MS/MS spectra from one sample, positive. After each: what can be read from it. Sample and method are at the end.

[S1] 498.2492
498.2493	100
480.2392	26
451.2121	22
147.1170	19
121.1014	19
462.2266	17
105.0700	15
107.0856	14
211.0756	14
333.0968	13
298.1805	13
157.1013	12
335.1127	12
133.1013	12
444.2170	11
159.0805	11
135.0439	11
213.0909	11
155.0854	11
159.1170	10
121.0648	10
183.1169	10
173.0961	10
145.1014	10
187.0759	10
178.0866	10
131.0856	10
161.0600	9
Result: Best ion formula, uncertain: C28H36NO7+. (p = 0.74). It comes off at 3.3 min.
Peak assignments: 105.0700 C8H9+; 107.0856 C8H11+; 121.0648 C8H9O+; 121.1014 C9H13+; 131.0856 C10H11+; 133.1013 C10H13+; 135.0439 C8H7O2+; 145.1014 C11H13+; 147.1170 C11H15+; 155.0854 C12H11+; 157.1013 C12H13+; 159.0805 C11H11O+; 159.1170 C12H15+; 161.0600 C10H9O2+; 173.0961 C12H13O+; 178.0866 C10H12NO2+; 183.1169 C14H15+; 187.0759 C12H11O2+; 211.0756 C14H11O2+; 213.0909 C14H13O2+; 298.1805 C19H24NO2+; 333.0968 C17H17O7+; 335.1127 C17H19O7+; 444.2170 C28H30NO4+ loss of 3 H2O; 451.2121 C27H31O6+ loss of CH5NO; 462.2266 C28H32NO5+ loss of 2 H2O; 480.2392 C28H34NO6+ loss of H2O; 498.2493 C28H36NO7+ precursor

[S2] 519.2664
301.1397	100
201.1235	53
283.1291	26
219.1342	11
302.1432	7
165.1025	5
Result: Likely formula C22H38N4O10 ([M+H]+, ion C22H39N4O10+). Likely class: Fatty Acyls. (p = 0.97). It comes off at 2.6 min.
Peak assignments: 165.1025 C9H13N2O+; 201.1235 C9H17N2O3+; 219.1342 C9H19N2O4+; 283.1291 C13H19N2O5+; 301.1397 C13H21N2O6+
Possible structures for C22H38N4O10 [M+H]+ (probability): O=C(O)CCC(=O)NCCCCCN(O)C(=O)CCC(=O)NCCCCCN(O)C(=O)CCC(=O)O (in silico) (0.22); not listed (0.78)

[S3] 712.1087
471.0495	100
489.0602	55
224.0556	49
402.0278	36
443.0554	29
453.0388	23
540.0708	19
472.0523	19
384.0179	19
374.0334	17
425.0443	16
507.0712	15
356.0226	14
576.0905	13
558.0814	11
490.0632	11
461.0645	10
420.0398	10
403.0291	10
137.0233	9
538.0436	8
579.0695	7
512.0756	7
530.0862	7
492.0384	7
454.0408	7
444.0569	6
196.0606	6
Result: Level 4: C20H30N3O23P | [M+H]+. It comes off at 4.0 min.
Peak assignments: 137.0233 C7H5O3+; 196.0606 C9H10NO4+; 224.0556 C10H10NO5+; 425.0443 C9H18N2O15P+; 443.0554 C9H20N2O16P+; 492.0384 C13H19NO17P+; 538.0436 C14H21NO19P+

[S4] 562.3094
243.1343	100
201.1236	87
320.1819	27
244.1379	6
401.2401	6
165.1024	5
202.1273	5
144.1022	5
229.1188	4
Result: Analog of MFO-1 (CC(=O)N(O)CCCCCNC(=O)CCC(=O)N(O)CCCCCNC(=O)CCC(=O)N(O)CCCCC(=O)O); mass difference -14.0157, -CH2. Ion C24H44N5O10+, neutral C24H43N5O10. The scaffold is a hypothesis. It comes off at 2.7 min.
Peak assignments: 144.1022 C7H14NO2+; 165.1024 C9H13N2O+; 201.1236 C9H17N2O3+; 229.1188 C10H17N2O4+; 243.1343 C11H19N2O4+; 320.1819 C13H26N3O6+

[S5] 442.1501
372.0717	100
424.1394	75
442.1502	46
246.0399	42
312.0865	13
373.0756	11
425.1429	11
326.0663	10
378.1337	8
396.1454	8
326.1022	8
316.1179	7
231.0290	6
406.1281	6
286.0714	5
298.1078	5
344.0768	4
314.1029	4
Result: Likely formula C23H23NO8 ([M+H]+, ion C23H24NO8+). (p = 0.96). It comes off at 4.3 min.
Peak assignments: 231.0290 C12H7O5+; 246.0399 C12H8NO5+; 286.0714 C15H12NO5+; 298.1078 C17H16NO4+; 312.0865 C17H14NO5+; 314.1029 C17H16NO5+; 316.1179 C17H18NO5+; 326.0663 C17H12NO6+; 326.1022 C18H16NO5+; 344.0768 C17H14NO7+ loss of C6H10O; 372.0717 C18H14NO8+ loss of C5H10; 378.1337 C22H20NO5+ loss of CH2O2 + H2O; 396.1454 C22H22NO6+ loss of CH2O2; 406.1281 C23H20NO6+ loss of 2 H2O; 424.1394 C23H22NO7+ loss of H2O; 442.1502 C23H24NO8+ precursor
Possible structures for C23H23NO8 [M+H]+ (probability): CC1=CC(C)C(O)C(O)C(=O)C2(C)CNC3=C(O2)C(=O)c2c(cc(C)c(O)c2C1=O)C3=O (0.44); not listed (0.56)

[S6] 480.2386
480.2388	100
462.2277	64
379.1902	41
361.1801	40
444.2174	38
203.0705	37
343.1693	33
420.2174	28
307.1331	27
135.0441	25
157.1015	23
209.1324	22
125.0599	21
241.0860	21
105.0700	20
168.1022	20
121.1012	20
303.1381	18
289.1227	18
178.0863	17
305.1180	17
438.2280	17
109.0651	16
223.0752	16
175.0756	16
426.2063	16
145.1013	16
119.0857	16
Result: Ion formula C28H34NO6+; adduct and structure open. (p = 0.93). It comes off at 5.1 min.
Peak assignments: 105.0700 C8H9+; 109.0651 C7H9O+; 119.0857 C9H11+; 121.1012 C9H13+; 125.0599 C7H9O2+; 135.0441 C8H7O2+; 145.1013 C11H13+; 157.1015 C12H13+; 168.1022 C9H14NO2+; 175.0756 C11H11O2+; 178.0863 C10H12NO2+; 203.0705 C12H11O3+; 209.1324 C16H17+; 223.0752 C15H11O2+; 241.0860 C15H13O3+; 289.1227 C20H17O2+; 303.1381 C21H19O2+; 305.1180 C20H17O3+; 307.1331 C20H19O3+; 343.1693 C24H23O2+; 361.1801 C24H25O3+; 379.1902 C24H27O4+; 420.2174 C26H30NO4+ loss of C2H4O2; 426.2063 C28H28NO3+ loss of 3 H2O; 438.2280 C26H32NO5+ loss of C2H2O; 444.2174 C28H30NO4+ loss of 2 H2O; 462.2277 C28H32NO5+ loss of H2O; 480.2388 C28H34NO6+ precursor

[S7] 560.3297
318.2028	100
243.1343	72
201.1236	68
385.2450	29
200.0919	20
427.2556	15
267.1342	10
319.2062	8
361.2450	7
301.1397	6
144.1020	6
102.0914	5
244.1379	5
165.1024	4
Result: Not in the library, but it fragments like MFO-1 (CC(=O)N(O)CCCCCNC(=O)CCC(=O)N(O)CCCCCNC(=O)CCC(=O)N(O)CCCCC(=O)O) offset by -15.9949 = -O. That gives C25H45N5O9 ([M+H]+). The formula is firmer than the structure. It comes off at 2.7 min.
Peak assignments: 102.0914 C5H12NO+; 144.1020 C7H14NO2+; 165.1024 C9H13N2O+; 200.0919 C9H14NO4+; 201.1236 C9H17N2O3+; 243.1343 C11H19N2O4+; 267.1342 C13H19N2O4+; 301.1397 C13H21N2O6+; 318.2028 C14H28N3O5+; 361.2450 C16H33N4O5+; 427.2556 C20H35N4O6+

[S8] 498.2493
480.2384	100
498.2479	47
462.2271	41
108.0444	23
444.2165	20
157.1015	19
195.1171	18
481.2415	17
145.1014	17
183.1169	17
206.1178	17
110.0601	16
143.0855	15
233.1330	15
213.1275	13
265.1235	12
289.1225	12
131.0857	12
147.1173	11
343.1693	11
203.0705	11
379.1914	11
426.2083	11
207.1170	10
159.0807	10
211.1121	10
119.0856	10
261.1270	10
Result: Best ion formula, uncertain: C28H36NO7+. (p = 0.59). It comes off at 3.8 min.
Peak assignments: 108.0444 C6H6NO+; 110.0601 C6H8NO+; 119.0856 C9H11+; 131.0857 C10H11+; 143.0855 C11H11+; 145.1014 C11H13+; 147.1173 C11H15+; 157.1015 C12H13+; 159.0807 C11H11O+; 183.1169 C14H15+; 195.1171 C15H15+; 203.0705 C12H11O3+; 206.1178 C12H16NO2+; 207.1170 C16H15+; 211.1121 C15H15O+; 213.1275 C15H17O+; 233.1330 C18H17+; 261.1270 C19H17O+; 265.1235 C18H17O2+; 289.1225 C20H17O2+; 379.1914 C24H27O4+; 426.2083 C28H28NO3+ loss of H8O4; 444.2165 C28H30NO4+ loss of 3 H2O; 462.2271 C28H32NO5+ loss of 2 H2O; 480.2384 C28H34NO6+ loss of H2O; 498.2479 C28H36NO7+ precursor

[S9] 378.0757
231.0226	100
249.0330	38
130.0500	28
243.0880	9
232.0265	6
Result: Likely formula C16H15N3O6S ([M+H]+, ion C16H16N3O6S+). Likely class: Carboxylic acids and derivatives. (p = 0.93). It comes off at 2.3 min.
Peak assignments: 130.0500 C5H8NO3+; 231.0226 C11H7N2O2S+; 249.0330 C11H9N2O3S+

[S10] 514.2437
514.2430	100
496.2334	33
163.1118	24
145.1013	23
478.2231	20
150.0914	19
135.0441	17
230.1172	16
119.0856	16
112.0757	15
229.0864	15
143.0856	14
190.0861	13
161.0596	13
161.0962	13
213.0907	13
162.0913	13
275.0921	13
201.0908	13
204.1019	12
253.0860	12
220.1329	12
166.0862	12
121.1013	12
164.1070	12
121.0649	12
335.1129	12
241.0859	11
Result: Best ion formula, uncertain: C28H36NO8+. (p = 0.84). It comes off at 3.0 min.
Peak assignments: 112.0757 C6H10NO+; 119.0856 C9H11+; 121.0649 C8H9O+; 121.1013 C9H13+; 135.0441 C8H7O2+; 143.0856 C11H11+; 145.1013 C11H13+; 150.0914 C9H12NO+; 161.0596 C10H9O2+; 161.0962 C11H13O+; 162.0913 C10H12NO+; 163.1118 C11H15O+; 164.1070 C10H14NO+; 166.0862 C9H12NO2+; 190.0861 C11H12NO2+; 201.0908 C13H13O2+; 204.1019 C12H14NO2+; 213.0907 C14H13O2+; 220.1329 C13H18NO2+; 229.0864 C14H13O3+; 230.1172 C14H16NO2+; 241.0859 C15H13O3+; 253.0860 C16H13O3+; 275.0921 C15H15O5+; 335.1129 C17H19O7+; 478.2231 C28H32NO6+ loss of 2 H2O; 496.2334 C28H34NO7+ loss of H2O; 514.2430 C28H36NO8+ precursor

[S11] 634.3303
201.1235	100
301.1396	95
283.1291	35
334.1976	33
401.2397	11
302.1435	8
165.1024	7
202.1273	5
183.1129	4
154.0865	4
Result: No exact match. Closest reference: MFO-1, CC(=O)N(O)CCCCCNC(=O)CCC(=O)N(O)CCCCCNC(=O)CCC(=O)N(O)CCCCC(=O)O ([M+H]+ 576.3239), shifted by +58.0055 (+C2H2O2). So [M+H]+ of C27H47N5O12. Treat the relationship as a lead only. It comes off at 2.9 min.
Peak assignments: 154.0865 C8H12NO2+; 165.1024 C9H13N2O+; 183.1129 C9H15N2O2+; 201.1235 C9H17N2O3+; 283.1291 C13H19N2O5+; 301.1396 C13H21N2O6+; 334.1976 C14H28N3O6+

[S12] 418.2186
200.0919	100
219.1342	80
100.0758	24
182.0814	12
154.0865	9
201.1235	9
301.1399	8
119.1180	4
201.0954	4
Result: Likely formula C18H31N3O8 ([M+H]+, ion C18H32N3O8+). (p = 0.92). It comes off at 2.2 min.
Peak assignments: 100.0758 C5H10NO+; 119.1180 C5H15N2O+; 154.0865 C8H12NO2+; 182.0814 C9H12NO3+; 200.0919 C9H14NO4+; 201.1235 C9H17N2O3+; 219.1342 C9H19N2O4+; 301.1399 C13H21N2O6+

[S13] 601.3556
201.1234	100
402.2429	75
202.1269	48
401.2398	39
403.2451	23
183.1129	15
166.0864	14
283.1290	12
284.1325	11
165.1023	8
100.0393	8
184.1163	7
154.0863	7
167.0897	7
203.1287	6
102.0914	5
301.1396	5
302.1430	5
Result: Likely formula C27H48N6O9 ([M+H]+, ion C27H49N6O9+). (p = 1.00). It comes off at 2.9 min.
Peak assignments: 100.0393 C4H6NO2+; 102.0914 C5H12NO+; 154.0863 C8H12NO2+; 165.1023 C9H13N2O+; 166.0864 C9H12NO2+; 183.1129 C9H15N2O2+; 201.1234 C9H17N2O3+; 401.2398 C18H33N4O6+
Possible structures for C27H48N6O9 [M+H]+ (probability): deferrioxamine E, O=C1CCC(O)=NCCCCCN(O)C(=O)CCC(O)=NCCCCCN(O)C(=O)CCC(O)=NCCCCCN1O (0.23); not listed (0.77)

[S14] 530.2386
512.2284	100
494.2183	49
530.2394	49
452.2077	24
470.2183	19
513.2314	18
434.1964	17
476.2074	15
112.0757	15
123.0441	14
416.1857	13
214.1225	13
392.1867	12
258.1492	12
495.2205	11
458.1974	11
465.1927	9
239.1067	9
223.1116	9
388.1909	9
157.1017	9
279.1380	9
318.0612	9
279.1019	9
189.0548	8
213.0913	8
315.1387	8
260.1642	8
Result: Best ion formula, uncertain: C28H36NO9+. (p = 0.83). It comes off at 2.6 min.
Peak assignments: 112.0757 C6H10NO+; 123.0441 C7H7O2+; 157.1017 C12H13+; 189.0548 C11H9O3+; 213.0913 C14H13O2+; 214.1225 C14H16NO+; 223.1116 C16H15O+; 239.1067 C16H15O2+; 258.1492 C16H20NO2+; 260.1642 C16H22NO2+; 279.1019 C18H15O3+; 279.1380 C19H19O2+; 318.0612 C15H12NO7+; 388.1909 C25H26NO3+; 392.1867 C24H26NO4+; 416.1857 C26H26NO4+; 434.1964 C26H28NO5+ loss of C2H8O4; 452.2077 C26H30NO6+ loss of C2H6O3; 458.1974 C28H28NO5+ loss of H8O4; 465.1927 C27H29O7+ loss of CH7NO2; 470.2183 C26H32NO7+ loss of C2H4O2; 476.2074 C28H30NO6+ loss of 3 H2O; 494.2183 C28H32NO7+ loss of 2 H2O; 512.2284 C28H34NO8+ loss of H2O; 530.2394 C28H36NO9+ precursor

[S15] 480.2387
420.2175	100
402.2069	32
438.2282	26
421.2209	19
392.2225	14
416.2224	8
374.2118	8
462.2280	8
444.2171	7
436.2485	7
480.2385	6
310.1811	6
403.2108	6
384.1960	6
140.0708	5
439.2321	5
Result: Best ion formula, uncertain: C28H34NO6+. Another ion of the same compound would help confirm this. (p = 0.90). It comes off at 4.5 min.
Peak assignments: 140.0708 C7H10NO2+; 310.1811 C20H24NO2+; 374.2118 C25H28NO2+; 384.1960 C26H26NO2+ loss of C2H8O4; 392.2225 C25H30NO3+ loss of C3H4O3; 402.2069 C26H28NO3+ loss of C2H6O3; 416.2224 C27H30NO3+ loss of CH2O2 + H2O; 420.2175 C26H30NO4+ loss of C2H4O2; 436.2485 C27H34NO4+ loss of CO2; 438.2282 C26H32NO5+ loss of C2H2O; 444.2171 C28H30NO4+ loss of 2 H2O; 462.2280 C28H32NO5+ loss of H2O; 480.2385 C28H34NO6+ precursor

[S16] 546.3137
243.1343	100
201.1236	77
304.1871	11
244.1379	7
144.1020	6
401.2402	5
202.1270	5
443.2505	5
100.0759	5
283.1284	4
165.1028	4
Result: Likely formula C24H43N5O9 ([M+H]+, ion C24H44N5O9+). Likely class: Fatty Acyls. (p = 0.94). It comes off at 2.8 min.
Peak assignments: 100.0759 C5H10NO+; 144.1020 C7H14NO2+; 165.1028 C9H13N2O+; 201.1236 C9H17N2O3+; 243.1343 C11H19N2O4+; 283.1284 C13H19N2O5+; 304.1871 C13H26N3O5+; 401.2402 C18H33N4O6+; 443.2505 C20H35N4O7+
Possible structures for C24H43N5O9 [M+H]+ (probability): CC(=O)N(O)CCCCCNC(=O)CCC(=O)N(O)CCCCCNC(=O)CCC(=O)N(O)CCCC=O (in silico) (0.16); CC(=O)N(O)CCCCCNC(=O)CCC(=O)N(O)CCCCCNC(=O)CCC(=O)NCCCC(=O)O (in silico) (0.04); not listed (0.80)

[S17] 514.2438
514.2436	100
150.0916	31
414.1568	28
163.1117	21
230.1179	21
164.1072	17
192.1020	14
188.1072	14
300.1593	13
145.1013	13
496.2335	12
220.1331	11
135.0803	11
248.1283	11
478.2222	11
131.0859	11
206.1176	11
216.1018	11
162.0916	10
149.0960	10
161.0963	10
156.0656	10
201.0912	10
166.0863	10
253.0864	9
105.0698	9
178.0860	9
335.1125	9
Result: Best ion formula, uncertain: C28H36NO8+. (p = 0.88). It comes off at 2.4 min.
Peak assignments: 105.0698 C8H9+; 131.0859 C10H11+; 135.0803 C9H11O+; 145.1013 C11H13+; 149.0960 C10H13O+; 150.0916 C9H12NO+; 156.0656 C7H10NO3+; 161.0963 C11H13O+; 162.0916 C10H12NO+; 163.1117 C11H15O+; 164.1072 C10H14NO+; 166.0863 C9H12NO2+; 178.0860 C10H12NO2+; 188.1072 C12H14NO+; 192.1020 C11H14NO2+; 201.0912 C13H13O2+; 206.1176 C12H16NO2+; 216.1018 C13H14NO2+; 220.1331 C13H18NO2+; 230.1179 C14H16NO2+; 248.1283 C14H18NO3+; 253.0864 C16H13O3+; 300.1593 C18H22NO3+; 335.1125 C17H19O7+; 414.1568 C22H24NO7+; 478.2222 C28H32NO6+ loss of 2 H2O; 496.2335 C28H34NO7+ loss of H2O; 514.2436 C28H36NO8+ precursor

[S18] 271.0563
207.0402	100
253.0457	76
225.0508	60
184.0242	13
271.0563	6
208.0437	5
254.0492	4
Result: Best ion formula, uncertain: C10H11N2O7+. (p = 0.69). It comes off at 2.3 min.
Peak assignments: 184.0242 C7H6NO5+ loss of C3H5NO2; 207.0402 C9H7N2O4+ loss of CH2O2 + H2O; 225.0508 C9H9N2O5+ loss of CH2O2; 253.0457 C10H9N2O6+ loss of H2O; 271.0563 C10H11N2O7+ precursor

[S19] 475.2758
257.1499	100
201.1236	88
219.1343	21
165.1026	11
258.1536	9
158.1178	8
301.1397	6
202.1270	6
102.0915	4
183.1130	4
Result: Likely formula C21H38N4O8 ([M+H]+, ion C21H39N4O8+). Likely class: Fatty Acyls. (p = 0.94). It comes off at 2.8 min.
Peak assignments: 102.0915 C5H12NO+; 158.1178 C8H16NO2+; 165.1026 C9H13N2O+; 183.1130 C9H15N2O2+; 201.1236 C9H17N2O3+; 219.1343 C9H19N2O4+; 257.1499 C12H21N2O4+; 301.1397 C13H21N2O6+
Possible structures for C21H38N4O8 [M+H]+ (probability): CCC(=O)N(O)CCCCCNC(=O)CCC(=O)N(O)CCCCCNC(=O)CCC(=O)O (in silico) (0.13); CCC(=O)NCCCCCN(O)C(=O)CCC(=O)NCCCCCN(O)C(=O)CCC(=O)O (in silico) (0.03); not listed (0.84)

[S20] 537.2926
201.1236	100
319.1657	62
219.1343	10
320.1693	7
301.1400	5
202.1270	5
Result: O=C(O)CCC(=O)NCCCCCN(O)C(=O)CCC(=O)NCCCCCN(O)C(=O)Cc1ccccc1 or a close isomer (C26H40N4O8, [M+H]+). Likely class: Benzene and substituted derivatives. (p = 0.91). It comes off at 3.7 min.
Peak assignments: 201.1236 C9H17N2O3+; 219.1343 C9H19N2O4+; 301.1400 C13H21N2O6+; 319.1657 C17H23N2O4+
Possible structures for C26H40N4O8 [M+H]+ (probability): O=C(O)CCC(=O)NCCCCCN(O)C(=O)CCC(=O)NCCCCCN(O)C(=O)Cc1ccccc1 (0.28); not listed (0.72)

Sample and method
Species: Streptomyces sp.
Acquired on: Q Exactive
Sample metadata: medium: ISP-2 agar; material: culture extract; extract: methanol; time: 14 days; method: C18 reversed phase, positive mode DDA, Q Exactive
Data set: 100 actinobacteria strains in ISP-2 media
